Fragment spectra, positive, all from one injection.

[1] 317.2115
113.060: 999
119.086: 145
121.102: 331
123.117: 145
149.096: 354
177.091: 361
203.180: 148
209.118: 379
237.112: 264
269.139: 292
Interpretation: The ion is C20H29O3+. Confidence 0.99. Eluted at 4.6 min.
Peak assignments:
- 113.060: C6H9O2+
- 119.086: C9H11+
- 121.102: C9H13+
- 123.117: C9H15+
- 149.096: C10H13O+
- 177.091: C11H13O2+
- 203.180: C15H23+
- 209.118: C12H17O3+

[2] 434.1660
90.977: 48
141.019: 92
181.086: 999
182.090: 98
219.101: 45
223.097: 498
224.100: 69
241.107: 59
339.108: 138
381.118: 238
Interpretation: Likely formula C18H24O11 ([M+NH4]+, ion C18H28NO11+). Confidence 0.98. Eluted at 3.5 min.
Peak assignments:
- 141.019: C6H5O4+
- 181.086: C10H13O3+
- 219.101: C13H15O3+
- 223.097: C12H15O4+
- 241.107: C12H17O5+
- 339.108: C16H19O8+ (C2H9NO3 lost)
- 381.118: C18H21O9+ (2 H2O + NH3 lost)

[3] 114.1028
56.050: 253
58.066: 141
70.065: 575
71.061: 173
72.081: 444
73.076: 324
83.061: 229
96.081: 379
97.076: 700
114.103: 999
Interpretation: The ion is C5H12N3+. Confidence 1.00. Eluted at 7.8 min.
Peak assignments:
- 56.050: C3H6N+ (C2H6N2 lost)
- 58.066: C3H8N+ (C2H4N2 lost)
- 70.065: C4H8N+ (CH4N2 lost)
- 71.061: C3H7N2+ (C2H5N lost)
- 72.081: C4H10N+ (CH2N2 lost)
- 73.076: C3H9N2+ (C2H3N lost)
- 83.061: C4H7N2+ (CH5N lost)
- 97.076: C5H9N2+ (NH3 lost)
- 114.103: C5H12N3+ precursor

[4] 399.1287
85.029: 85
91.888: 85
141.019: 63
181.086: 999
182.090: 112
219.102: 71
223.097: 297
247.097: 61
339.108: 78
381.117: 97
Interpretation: The ion is C18H23O10+. Confidence 0.97. Eluted at 3.4 min.
Peak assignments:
- 85.029: C4H5O2+
- 141.019: C6H5O4+
- 181.086: C10H13O3+
- 219.102: C13H15O3+
- 223.097: C12H15O4+
- 247.097: C14H15O4+
- 339.108: C16H19O8+ (C2H4O2 lost)
- 381.117: C18H21O9+ (H2O lost)

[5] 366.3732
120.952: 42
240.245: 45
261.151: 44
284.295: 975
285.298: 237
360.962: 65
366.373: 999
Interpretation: The ion is C24H48NO+. Confidence 0.95. Eluted at 7.9 min.
Peak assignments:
- 284.295: C18H38NO+ (C6H10 lost)
- 366.373: C24H48NO+ precursor
Possible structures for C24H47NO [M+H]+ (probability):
- N-cyclohexyloctadecanamide, CCCCCCCCCCCCCCCCCC(=O)NC1CCCCC1: 0.17
- N-cyclohexyl-7-ethyl-2-pentylundecanamide, CCCCCC(CCCCC(CC)CCCC)C(=O)NC1CCCCC1: 0.05
- N-(3-ethylcyclobutyl)octadecanamide, CCCCCCCCCCCCCCCCCC(=O)NC1CC(CC)C1: 0.04
- other: 0.74

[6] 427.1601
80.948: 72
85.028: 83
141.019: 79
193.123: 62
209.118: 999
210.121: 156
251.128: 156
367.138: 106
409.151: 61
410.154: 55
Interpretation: The ion is C20H27O10+. Confidence 0.98. Eluted at 4.0 min.
Peak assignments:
- 85.028: C4H5O2+
- 141.019: C6H5O4+
- 193.123: C12H17O2+
- 209.118: C12H17O3+
- 251.128: C14H19O4+
- 367.138: C18H23O8+ (C2H4O2 lost)
- 409.151: C20H25O9+ (H2O lost)

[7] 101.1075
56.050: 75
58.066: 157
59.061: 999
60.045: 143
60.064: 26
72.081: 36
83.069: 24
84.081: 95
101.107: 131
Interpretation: Likely formula C5H12N2 ([M+H]+, ion C5H13N2+). Confidence 0.93. Eluted at 7.8 min.
Peak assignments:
- 56.050: C3H6N+ (C2H7N lost)
- 58.066: C3H8N+ (C2H5N lost)
- 59.061: C2H7N2+ (C3H6 lost)
- 84.081: C5H10N+ (NH3 lost)
- 101.107: C5H13N2+ precursor

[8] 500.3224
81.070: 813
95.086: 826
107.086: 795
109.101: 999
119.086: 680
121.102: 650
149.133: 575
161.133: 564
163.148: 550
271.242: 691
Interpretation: Likely formula C26H42O8 ([M+NH4]+, ion C26H46NO8+). Confidence 0.96. Eluted at 4.5 min.
Peak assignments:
- 81.070: C6H9+
- 95.086: C7H11+
- 107.086: C8H11+
- 109.101: C8H13+
- 119.086: C9H11+
- 121.102: C9H13+
- 149.133: C11H17+
- 161.133: C12H17+
- 163.148: C12H19+
- 271.242: C20H31+
